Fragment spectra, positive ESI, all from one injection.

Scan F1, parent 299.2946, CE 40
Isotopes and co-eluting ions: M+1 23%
S >30%: 57.070 [C4H9+] 299.296 [C19H39O2+ precursor]
M 5-30%: 55.935 69.070 [C5H9+] 71.086 [C5H11+] 81.070 [C6H9+] 85.102 [C6H13+] 95.086 [C7H11+] 97.102 [C7H13+] 140.068 151.081 183.912 193.032 217.954 281.049
What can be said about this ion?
Ion formula C19H39O2+; adduct and structure open. Class: Fatty Acyls. Estimated probability 0.97. RT = 2.9 min.
Chance of each structure for C19H38O2 [M+H]+: Methyl stearate, CCCCCCCCCCCCCCCCCC(=O)OC (36%); pristanate, CC(C)CCCC(C)CCCC(C)CCCC(C)C(=O)O (13%); FA 19:0, CCCCCCCCCCCCCCCCCCC(=O)O (10%); none of these (41%)

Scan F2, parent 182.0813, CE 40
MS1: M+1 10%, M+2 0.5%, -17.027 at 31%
S >30%: 123.044 [C7H7O2+ loss of C2H5NO] 136.076 [C8H10NO+ loss of CH2O2] 165.055 [C9H9O3+ loss of NH3]
M 5-30%: 55.935 91.055 [C7H7+ loss of C2H5NO3] 95.050 [C6H7O+ loss of C3H5NO2] 105.935 119.049 [C8H7O+ loss of CH5NO2] 147.044 [C9H7O2+ loss of H2O + NH3] 149.961 182.081 [C9H12NO3+ precursor]
W <5%: 71.930 72.938 89.940 90.948 117.935 123.946 167.972
What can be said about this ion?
Ion formula C9H12NO3+; adduct and structure open. Estimated probability 1.00. RT = 2.9 min

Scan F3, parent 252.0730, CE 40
S >30%: 136.062
M 5-30%: 252.073 [C9H10N5O4+ precursor]
W <5%: 117.055 162.077 [C7H8N5+ loss of C2H2O4] 219.116
Which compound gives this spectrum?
Ion C9H10N5O4+, likely [M+H]+ of C9H9N5O4; structure open. Estimated probability 0.99. RT = 3.0 min.
Chance of each structure for C9H9N5O4 [M+H]+: 2-(6-aminopurin-9-yl)butanedioic acid, Nc1ncnc2c1ncn2C(CC(=O)O)C(=O)O (43%); 2-(9H-purin-6-ylamino)butanedioic acid, O=C(O)CC(Nc1ncnc2[nH]cnc12)C(=O)O (33%); none of these (24%)

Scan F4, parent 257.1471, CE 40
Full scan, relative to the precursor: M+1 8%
S >30%: 140.068 [C5H11NNaO2+]
M 5-30%: 57.071 [C4H9+] 74.097 [C4H12N+] 84.960 104.107 [C5H14NO+] 214.759 214.785 257.149 [C10H22N2NaO4+ precursor]
W <5%: 55.935 71.086 81.071 97.029 109.101 125.000 125.072 130.981 200.918 203.884
Best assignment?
Ion formula C10H22N2NaO4+; adduct and structure open. Estimated probability 0.97. RT = 3.1 min

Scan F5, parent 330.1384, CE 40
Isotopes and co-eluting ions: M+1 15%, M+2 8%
S >30%: 122.071 [C6H8N3+] 209.074 [C10H13N2OS+] 221.074 [C11H13N2OS+] 313.112 [C16H17N4OS+ loss of NH3] 330.139 [C16H20N5OS+ precursor]
M 5-30%: 81.045 [C4H5N2+] 178.056 190.056 [C10H10N2S+•] 191.063 [C10H11N2S+] 217.799 282.092 314.115
W <5%: 110.072 [C5H8N3+] 203.065 [C11H11N2S+] 210.078 222.079 272.085 300.967
Annotation?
Level 4: C16H19N5OS | [M+H]+. RT = 3.1 min

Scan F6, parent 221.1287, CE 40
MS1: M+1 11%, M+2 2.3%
S >30%: 221.129 [C12H17N2O2+ precursor]
M 5-30%: 58.066 [C3H8N+]
W <5%: 55.935 72.938 74.061 [C3H8NO+] 90.948 104.107 111.080 121.065 146.060 148.076 [C9H10NO+ loss of C3H7NO] 160.076 [C10H10NO+ loss of C2H7NO] 174.901 192.911 202.896
Identity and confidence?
Ion C12H17N2O2+, likely [M+H]+ of C12H16N2O2; structure open. Estimated probability 0.81. RT = 3.4 min.
Chance of each structure for C12H16N2O2 [M+H]+: O=c1cccc2n1CC1CC2CN(CO)C1 (46%); C[N+]1([O-])CC2CC(C1)c1cccc(=O)n1C2 (3%); none of these (51%)

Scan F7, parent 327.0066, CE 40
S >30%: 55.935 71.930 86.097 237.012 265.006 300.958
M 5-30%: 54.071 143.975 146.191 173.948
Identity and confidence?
Not annotated. RT = 3.5 min

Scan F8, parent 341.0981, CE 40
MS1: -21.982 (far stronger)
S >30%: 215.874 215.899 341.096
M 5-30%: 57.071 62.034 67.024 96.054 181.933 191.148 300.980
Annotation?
Unassigned. RT = 3.7 min

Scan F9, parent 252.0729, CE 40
S >30%: 136.062
M 5-30%: 162.077 [C7H8N5+ loss of C2H2O4] 192.052 [C7H6N5O2+ loss of C2H4O2] 252.073 [C9H10N5O4+ precursor]
W <5%: 117.055 148.062 188.057 206.068 234.063
Best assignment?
Ion C9H10N5O4+, likely [M+H]+ of C9H9N5O4; structure open. Estimated probability 0.99. RT = 3.7 min.
Chance of each structure for C9H9N5O4 [M+H]+: 2-(6-aminopurin-9-yl)butanedioic acid, Nc1ncnc2c1ncn2C(CC(=O)O)C(=O)O (43%); 2-(9H-purin-6-ylamino)butanedioic acid, O=C(O)CC(Nc1ncnc2[nH]cnc12)C(=O)O (33%); none of these (24%)

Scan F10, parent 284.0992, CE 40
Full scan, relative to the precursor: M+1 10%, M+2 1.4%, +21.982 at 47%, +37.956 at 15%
S >30%: 152.056 [C5H6N5O+]
W <5%: 135.030 [C5H3N4O+] 153.041
What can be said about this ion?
Ion C10H14N5O5+, likely [M+H]+ of C10H13N5O5; structure open. Estimated probability 1.00. RT = 4.0 min.
Chance of each structure for C10H13N5O5 [M+H]+: Guanosine, Nc1nc2c(ncn2C2OC(CO)C(O)C2O)c(=O)[nH]1 (38%); none of these (62%)

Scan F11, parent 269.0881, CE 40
S >30%: 137.046 [C5H5N4O+]
M 5-30%: 55.935 69.071 [C5H9+] 84.960 136.062 137.065 183.913 199.891 208.884 217.970 255.881
W <5%: 81.070 [C6H9+] 93.070 192.205 226.895
Which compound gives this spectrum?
Ion formula C10H13N4O5+; adduct and structure open. Estimated probability 0.93. RT = 4.1 min.
Chance of each structure for C10H12N4O5 [M+H]+: Inosine, O=c1nc[nH]c2c1ncn2C1OC(CO)C(O)C1O (29%); Allopurinol riboside, OCC1OC(n2ncc3c(O)ncnc32)C(O)C1O (11%); 2-(6-hydroxy-9H-purin-2-yl)oxane-3,4,5-triol, Oc1nc(C2OCC(O)C(O)C2O)nc2[nH]cnc12 (9%); none of these (51%)

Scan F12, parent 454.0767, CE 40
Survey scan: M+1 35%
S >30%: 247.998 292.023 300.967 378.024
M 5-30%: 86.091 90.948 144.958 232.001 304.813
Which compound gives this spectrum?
Unknown. RT = 4.1 min

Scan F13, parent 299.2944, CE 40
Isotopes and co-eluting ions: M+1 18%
S >30%: 57.071 [C4H9+] 299.296 [C19H39O2+ precursor]
M 5-30%: 55.055 [C4H7+] 68.035 69.071 [C5H9+] 71.086 [C5H11+] 84.960 103.076 [C5H11O2+] 181.050 189.167 254.847 257.207 258.902
What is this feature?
Ion C19H39O2+, likely [M+H]+ of C19H38O2; structure open. Estimated probability 0.91. RT = 4.2 min.
Chance of each structure for C19H38O2 [M+H]+: Methyl stearate, CCCCCCCCCCCCCCCCCC(=O)OC (22%); pristanate, CC(C)CCCC(C)CCCC(C)CCCC(C)C(=O)O (17%); FA 19:0, CCCCCCCCCCCCCCCCCCC(=O)O (6%); none of these (55%)

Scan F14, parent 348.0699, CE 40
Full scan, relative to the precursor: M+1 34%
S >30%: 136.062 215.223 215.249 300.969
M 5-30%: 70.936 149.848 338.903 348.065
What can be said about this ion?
No confident match or formula. RT = 4.4 min

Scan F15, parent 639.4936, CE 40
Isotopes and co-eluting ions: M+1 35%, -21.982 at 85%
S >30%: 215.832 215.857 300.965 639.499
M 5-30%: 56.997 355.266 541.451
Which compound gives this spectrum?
No confident match or formula. RT = 4.5 min

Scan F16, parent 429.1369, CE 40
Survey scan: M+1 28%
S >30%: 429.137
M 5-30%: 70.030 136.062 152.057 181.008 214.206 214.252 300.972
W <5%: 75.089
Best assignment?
Unassigned. RT = 4.5 min

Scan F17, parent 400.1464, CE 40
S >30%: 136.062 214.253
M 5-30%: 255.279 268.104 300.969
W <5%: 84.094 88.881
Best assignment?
Ion C15H22N5O8+, likely [M+H]+ of C15H21N5O8; structure open. Estimated probability 0.96. RT = 4.6 min.
Chance of each structure for C15H21N5O8 [M+H]+: Nc1ncnc2c1ncn2C1OC(COC2OC(CO)C(O)C2O)C(O)C1O (21%); Nc1ncnc2c1ncn2C1OC(COC2OCC(O)C(O)C2O)C(O)C1O (10%); Nc1ncnc2c1ncn2C1OC(CO)C(OC2OC(CO)C(O)C2O)C1O (9%); Nc1ncnc2c1ncn2C1OC(CO)C(O)C1OC1OC(CO)C(O)C1O (3%); none of these (57%)

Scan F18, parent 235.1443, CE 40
S >30%: 86.097 [C5H12N+] 235.144 [C13H19N2O2+ precursor]
M 5-30%: 72.081 [C4H10N+] 72.938 84.960 88.076 [C4H10NO+] 146.060 [C9H8NO+ loss of C4H11NO] 156.890 160.076 [C10H10NO+ loss of C3H9NO] 174.901 192.911 202.896 220.906
W <5%: 55.935 58.066 [C3H8N+] 118.086 176.071 189.103
What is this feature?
Ion formula C13H19N2O2+; adduct and structure open. This ion alone may not settle the call. Estimated probability 0.94. RT = 4.6 min

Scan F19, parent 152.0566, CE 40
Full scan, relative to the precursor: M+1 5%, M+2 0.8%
S >30%: 152.056 [C5H6N5O+ precursor]
M 5-30%: 110.035 [C4H4N3O+ loss of CH2N2] 135.030 [C5H3N4O+ loss of NH3]
W <5%: 58.944 84.960 91.941 104.948 106.964 109.051 [C4H5N4+ loss of HNCO] 109.065 111.024 128.046 134.046 [C5H4N5+ loss of H2O]
Identity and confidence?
Neutral formula C5H5N5O ([M+H]+); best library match guanine, SMILES n1c(N)nc2nc[nH]c2c1O. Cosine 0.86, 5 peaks. RT = 4.6 min

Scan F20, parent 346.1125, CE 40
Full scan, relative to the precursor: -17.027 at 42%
S >30%: 148.039 [C8H6NO2+] 166.050 [C8H8NO3+] 184.061 [C8H10NO4+]
M 5-30%: 55.935 67.928 72.082 [C4H10N+] 84.045 [C4H6NO+] 94.855 106.987 113.035 152.056 [C4H10NO5+] 215.199 215.237 251.250 300.962
Which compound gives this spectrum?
Ion C14H20NO9+, likely [M+H]+ of C14H19NO9; structure open. Estimated probability 0.94. RT = 4.7 min

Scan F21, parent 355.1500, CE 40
S >30%: 176.071 [C10H10NO2+]
M 5-30%: 85.029 [C4H5O2+] 158.060 [C10H8NO+] 177.074 192.039 193.097 [C10H13N2O2+] 211.977 217.779 217.804 338.124 [C16H20NO7+ loss of NH3] 355.149 [C16H23N2O7+ precursor]
W <5%: 69.034 70.066 [C4H8N+] 158.973 188.070 215.973 300.953
Which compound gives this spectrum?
Ion C16H23N2O7+, likely [M+H]+ of C16H22N2O7; structure open. Estimated probability 0.90. RT = 4.7 min

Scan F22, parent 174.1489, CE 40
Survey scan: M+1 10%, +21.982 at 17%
S >30%: 174.149 [C9H20NO2+ precursor]
M 5-30%: 58.066 [C3H8N+] 59.074 60.081 [C3H10N+]
W <5%: 69.070 [C5H9+] 73.065 [C4H9O+] 84.960 97.065 129.102 160.014 161.009
What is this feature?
Ion formula C9H20NO2+; adduct and structure open. Estimated probability 1.00. RT = 4.7 min

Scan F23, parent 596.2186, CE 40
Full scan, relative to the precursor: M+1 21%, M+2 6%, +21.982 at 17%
S >30%: 85.029 [C4H5O2+] 110.060 [C6H8NO+] 272.113 [C12H18NO6+]
M 5-30%: 61.029 [C2H5O2+] 69.034 [C4H5O+] 81.034 [C5H5O+] 97.029 [C5H5O2+] 109.028 [C6H5O2+] 127.039 [C6H7O3+] 134.060 [C8H8NO+] 145.050 [C6H9O4+] 152.070 [C8H10NO2+] 163.060 [C6H11O5+] 176.071 [C10H10NO2+] 236.091 254.103 [C12H16NO5+] 434.165 [C18H28NO11+] 596.218 [C24H38NO16+ precursor]
Annotation?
Ion C24H38NO16+, likely [M+H]+ of C24H37NO16; structure open. Estimated probability 0.99. RT = 4.7 min

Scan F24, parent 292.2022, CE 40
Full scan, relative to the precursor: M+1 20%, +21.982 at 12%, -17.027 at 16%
S >30%: 72.081 [C4H10N+] 147.044 [C9H7O2+] 204.102 [C12H14NO2+ loss of C4H12N2] 292.202 [C16H26N3O2+ precursor]
M 5-30%: 119.049 [C8H7O+] 214.036 221.129 [C12H17N2O2+ loss of C4H9N] 261.889 275.175 [C16H23N2O2+ loss of NH3]
W <5%: 55.935 100.076 112.112 [C7H14N+] 129.139 148.047 205.105 214.012 276.178 277.920
Best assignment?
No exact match. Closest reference: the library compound, NCCCCNCCCNC(=O)C=Cc1ccccc1 ([M+H]+ 276.2070), shifted by +15.9949 (+O). Likely C16H25N3O2, observed as [M+H]+. Probably an extra oxygen (hydroxylated or oxidized form); the site is not known. The link is tentative. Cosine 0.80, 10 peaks. RT = 4.7 min

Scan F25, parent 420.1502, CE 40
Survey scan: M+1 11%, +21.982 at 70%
S >30%: 106.029 [C6H4NO+] 124.039 [C6H6NO2+] 268.081 [C12H14NO6+]
M 5-30%: 69.034 [C4H5O+] 78.034 [C5H4N+] 81.034 [C5H5O+] 85.029 [C4H5O2+] 245.099 250.070 258.096 300.954 420.149 [C17H26NO11+ precursor]
W <5%: 97.028 99.044 109.028 [C6H5O2+] 127.040 166.049 179.047
What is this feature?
Ion formula C17H26NO11+; adduct and structure open. Estimated probability 0.99. RT = 4.7 min

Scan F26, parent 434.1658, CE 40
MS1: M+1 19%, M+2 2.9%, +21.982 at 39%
S >30%: 85.029 [C4H5O2+] 110.060 [C6H8NO+] 272.113 [C12H18NO6+] 434.163 [C18H28NO11+ precursor]
M 5-30%: 69.034 [C4H5O+] 97.029 [C5H5O2+] 127.039 [C6H7O3+] 134.060 [C8H8NO+] 145.050 [C6H9O4+] 152.071 [C8H10NO2+] 214.266 236.092 [C12H14NO4+] 254.102
W <5%: 81.034 [C5H5O+] 106.065 [C7H8N+] 109.029 [C6H5O2+] 122.060 [C7H8NO+] 176.071 [C10H10NO2+]
What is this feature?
Ion formula C18H28NO11+; adduct and structure open. Estimated probability 1.00. May be an in-source fragment of F23. RT = 4.7 min

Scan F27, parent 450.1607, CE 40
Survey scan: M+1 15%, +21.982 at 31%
S >30%: 106.029 [C6H4NO+] 124.039 [C6H6NO2+] 268.082 [C12H14NO6+] 450.163 [C18H28NO12+ precursor]
M 5-30%: 69.034 [C4H5O+] 78.034 [C5H4N+] 81.034 [C5H5O+] 85.029 [C4H5O2+] 109.029 [C6H5O2+] 127.039 [C6H7O3+] 214.047 214.086 250.073
W <5%: 97.028 165.076 214.124 [C14H16NO+] 269.084 300.979
What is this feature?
Ion C18H28NO12+, likely [M+H]+ of C18H27NO12; structure open. Class: Fatty Acyls. Estimated probability 0.98. RT = 4.7 min.
Chance of each structure for C18H27NO12 [M+H]+: O=C(OCC1OC(OCC(O)C(O)C(O)C(O)CO)C(O)C(O)C1O)c1cccnc1 (in silico) (10%); O=C(OCC1OC(OC(C(O)CO)C(O)C(O)CO)C(O)C(O)C1O)c1cccnc1 (in silico) (8%); none of these (82%)

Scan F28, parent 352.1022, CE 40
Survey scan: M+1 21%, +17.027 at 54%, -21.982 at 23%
S >30%: 162.055 [C9H8NO2+] 190.050 [C10H8NO3+]
M 5-30%: 85.029 [C4H5O2+] 144.138 190.144 191.054 300.977 352.107 [C16H18NO8+ precursor]
W <5%: 70.066 72.081 97.029 [C5H5O2+] 110.071 126.128 190.030 220.118 236.992 307.033 320.861
What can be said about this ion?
Ion C16H18NO8+, likely [M+H]+ of C16H17NO8; structure open. Estimated probability 0.97. RT = 4.7 min

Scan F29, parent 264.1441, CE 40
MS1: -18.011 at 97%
S >30%: 149.032 200.128 [C10H18NO3+ loss of CH2O2 + H2O] 246.134 [C11H20NO5+ loss of H2O]
M 5-30%: 81.070 [C6H9+] 84.960 86.097 [C5H12N+] 98.976 122.071 139.036 144.049 182.117 [C10H16NO2+ loss of CH6O4] 216.784 218.139 [C10H20NO4+ loss of CH2O2] 228.123 [C11H18NO4+ loss of 2 H2O]
W <5%: 72.938 84.045 [C4H6NO+] 131.057 247.135
What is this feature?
Ion formula C11H22NO6+; adduct and structure open. Estimated probability 0.93. RT = 4.7 min

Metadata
Organism: Triticum aestivum
MS platform: Thermo Q Exactive HF-X Orbitrap
Extract: 80% methanol
Method: positive polarity, C18
Material: grain
Strain: Zhoumai 22
Sample: chromatography: Reversed phase; Thermo Hypersil GOLD C18 (100 x 2.1mm, 1.9um); cultivar: ZM22
Title: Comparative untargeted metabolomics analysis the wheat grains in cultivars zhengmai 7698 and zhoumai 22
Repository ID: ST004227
